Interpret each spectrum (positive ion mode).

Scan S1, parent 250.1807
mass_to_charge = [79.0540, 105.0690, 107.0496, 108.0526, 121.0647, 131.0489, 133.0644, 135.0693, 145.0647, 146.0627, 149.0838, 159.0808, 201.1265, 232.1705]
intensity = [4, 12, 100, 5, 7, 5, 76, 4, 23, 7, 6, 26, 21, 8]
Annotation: [M+H]+, C15H23NO2, CNCC(c1ccc(O)cc1)C1(O)CCCCC1, N,O-Didesvenlafaxine [level 2]. Eluted at 2.5 min.
Annotated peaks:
133.0644 C9H9O+
121.0647 C8H9O+
107.0496 C7H7O+
79.0540 C6H7+

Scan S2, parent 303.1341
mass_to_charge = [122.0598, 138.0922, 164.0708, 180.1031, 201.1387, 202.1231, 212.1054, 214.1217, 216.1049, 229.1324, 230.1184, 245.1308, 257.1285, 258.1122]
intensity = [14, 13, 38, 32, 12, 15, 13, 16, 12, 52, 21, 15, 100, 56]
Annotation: Ion C16H19N2O4+, likely [M+H]+ of C16H18N2O4; structure open. Eluted at 2.8 min.
Candidates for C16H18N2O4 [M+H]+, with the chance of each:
C=CC1=C(C)C(=CC2=C(C)C(CCC(=O)O)C(=O)N2)NC1=O (20%)
C=CC1=C(C)C(=O)NC1=CC1=C(C)C(CCC(=O)O)C(=O)N1 (10%)
none of these (70%)
Annotated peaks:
258.1122 C15H16NO3+
257.1285 C15H17N2O2+
230.1184 C14H16NO2+
212.1054 C11H16O4+•
202.1231 C13H16NO+
201.1387 C13H17N2+
180.1031 C10H14NO2+
164.0708 C9H10NO2+
138.0922 C8H12NO+
122.0598 C7H8NO+

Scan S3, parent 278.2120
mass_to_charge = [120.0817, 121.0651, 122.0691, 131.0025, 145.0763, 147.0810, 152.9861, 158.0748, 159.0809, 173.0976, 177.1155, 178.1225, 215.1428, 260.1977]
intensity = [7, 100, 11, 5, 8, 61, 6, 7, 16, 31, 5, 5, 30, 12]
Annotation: Composition C17H28NO2+; not identified further. Eluted at 2.8 min.
Annotated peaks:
215.1428 C15H19O+
178.1225 C11H16NO+
147.0810 C10H11O+
121.0651 C8H9O+
120.0817 C8H10N+

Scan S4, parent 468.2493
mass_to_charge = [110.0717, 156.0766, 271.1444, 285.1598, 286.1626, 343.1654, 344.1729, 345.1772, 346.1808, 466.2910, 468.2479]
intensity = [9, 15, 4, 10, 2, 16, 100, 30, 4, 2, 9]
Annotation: Composition C26H34N3O5+; not identified further. May be an in-source fragment. Eluted at 2.8 min.
Annotated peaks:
468.2479 C26H34N3O5+ precursor
344.1729 C19H24N2O4+•
343.1654 C19H23N2O4+
285.1598 C17H21N2O2+
271.1444 C16H19N2O2+
156.0766 C6H10N3O2+
110.0717 C5H8N3+

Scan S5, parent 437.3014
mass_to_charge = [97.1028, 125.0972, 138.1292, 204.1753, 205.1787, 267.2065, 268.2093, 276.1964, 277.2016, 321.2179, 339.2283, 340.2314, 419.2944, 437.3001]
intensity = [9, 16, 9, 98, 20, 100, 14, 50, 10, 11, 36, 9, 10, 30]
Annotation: Tentative composition C24H41N2O5+. Eluted at 3.5 min.
Annotated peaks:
437.3001 C24H41N2O5+ precursor
339.2283 C18H31N2O4+
321.2179 C18H29N2O3+
276.1964 C17H26NO2+
267.2065 C15H27N2O2+
204.1753 C14H22N+
125.0972 C8H13O+

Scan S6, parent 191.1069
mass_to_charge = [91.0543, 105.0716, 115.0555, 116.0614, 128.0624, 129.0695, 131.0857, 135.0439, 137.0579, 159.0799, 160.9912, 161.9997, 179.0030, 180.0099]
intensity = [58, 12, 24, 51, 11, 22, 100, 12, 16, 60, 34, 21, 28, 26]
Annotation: Composition C12H15O2+; not identified further. Eluted at 4.2 min.
Annotated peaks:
159.0799 C11H11O+
135.0439 C8H7O2+
131.0857 C10H11+
129.0695 C10H9+
128.0624 C10H8+•
116.0614 C9H8+•
91.0543 C7H7+

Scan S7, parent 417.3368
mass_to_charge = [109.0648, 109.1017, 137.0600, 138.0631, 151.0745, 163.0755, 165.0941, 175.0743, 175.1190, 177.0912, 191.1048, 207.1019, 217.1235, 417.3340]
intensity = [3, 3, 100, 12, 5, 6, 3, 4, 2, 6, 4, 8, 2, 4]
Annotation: Composition C27H45O3+; not identified further. Eluted at 5.6 min.
Annotated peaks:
417.3340 C27H45O3+ precursor
207.1019 C12H15O3+
177.0912 C11H13O2+
163.0755 C10H11O2+
137.0600 C8H9O2+

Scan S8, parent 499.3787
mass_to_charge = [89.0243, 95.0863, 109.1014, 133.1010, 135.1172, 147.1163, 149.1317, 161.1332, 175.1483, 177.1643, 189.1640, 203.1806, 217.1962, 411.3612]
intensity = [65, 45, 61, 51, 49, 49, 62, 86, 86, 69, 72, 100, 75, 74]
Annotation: Composition C32H51O4+; not identified further. Eluted at 6.5 min.
Annotated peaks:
217.1962 C16H25+
203.1806 C15H23+
189.1640 C14H21+
177.1643 C13H21+
175.1483 C13H19+
161.1332 C12H17+
147.1163 C11H15+
135.1172 C10H15+
133.1010 C10H13+
109.1014 C8H13+
95.0863 C7H11+
89.0243 C3H5O3+

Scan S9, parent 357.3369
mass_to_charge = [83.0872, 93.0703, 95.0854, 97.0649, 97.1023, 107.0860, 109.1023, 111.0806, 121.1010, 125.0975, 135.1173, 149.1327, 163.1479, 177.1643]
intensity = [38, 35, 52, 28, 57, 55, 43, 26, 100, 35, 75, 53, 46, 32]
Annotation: Ion C22H45O3+, likely [M+H]+ of C22H44O3; structure open. Eluted at 7.0 min.
Candidates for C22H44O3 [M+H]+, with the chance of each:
22-hydroxydocosanoate, O=C(O)CCCCCCCCCCCCCCCCCCCCCO (35%)
9-hydroxydocosanoic acid, CCCCCCCCCCCCCC(O)CCCCCCCC(=O)O (7%)
none of these (58%)
Annotated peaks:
177.1643 C13H21+
163.1479 C12H19+
149.1327 C11H17+
135.1173 C10H15+
121.1010 C9H13+
111.0806 C7H11O+
109.1023 C8H13+
107.0860 C8H11+
97.1023 C7H13+
97.0649 C6H9O+
95.0854 C7H11+
93.0703 C7H9+

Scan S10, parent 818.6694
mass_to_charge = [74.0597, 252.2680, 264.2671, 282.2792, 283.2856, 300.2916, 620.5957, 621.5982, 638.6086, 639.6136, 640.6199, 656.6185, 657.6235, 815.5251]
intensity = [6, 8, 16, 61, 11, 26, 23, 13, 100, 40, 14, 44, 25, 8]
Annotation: Ion C46H92NO10+, likely [M+H]+ of C46H91NO10; structure open. Eluted at 7.8 min.
Annotated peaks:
656.6185 C40H82NO5+
638.6086 C40H80NO4+
621.5982 C44H77O+
282.2792 C18H36NO+
74.0597 C3H8NO+

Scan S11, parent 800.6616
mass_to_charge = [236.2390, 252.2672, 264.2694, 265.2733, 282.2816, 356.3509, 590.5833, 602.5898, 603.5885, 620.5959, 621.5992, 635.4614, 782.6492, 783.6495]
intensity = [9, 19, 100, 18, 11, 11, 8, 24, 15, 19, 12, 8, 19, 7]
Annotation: Ion C46H90NO9+, likely [M+H]+ of C46H89NO9; structure open. Likely class: Fatty Acyls. Eluted at 9.0 min.
Annotated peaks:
782.6492 C46H88NO8+
621.5992 C44H77O+
603.5885 C44H75+
602.5898 C40H76NO2+
264.2694 C18H34N+

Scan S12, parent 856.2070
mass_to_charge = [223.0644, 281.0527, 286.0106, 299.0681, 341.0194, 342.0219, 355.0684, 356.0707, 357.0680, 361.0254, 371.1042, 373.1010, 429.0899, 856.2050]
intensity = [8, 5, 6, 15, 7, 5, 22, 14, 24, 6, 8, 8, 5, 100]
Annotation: Unknown. Eluted at 9.2 min.

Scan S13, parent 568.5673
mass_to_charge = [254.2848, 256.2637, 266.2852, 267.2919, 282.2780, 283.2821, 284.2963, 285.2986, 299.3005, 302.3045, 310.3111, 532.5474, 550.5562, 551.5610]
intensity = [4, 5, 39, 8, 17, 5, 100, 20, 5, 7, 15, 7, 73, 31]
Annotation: Tentative: Cer 36:0;O2 (C36H73NO3, [M+H]+). Eluted at 9.3 min.
Annotated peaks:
550.5562 C36H72NO2+
532.5474 C36H70NO+
284.2963 C18H38NO+
266.2852 C18H36N+
256.2637 C16H34NO+
254.2848 C17H36N+

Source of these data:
Sample: a blank or control run
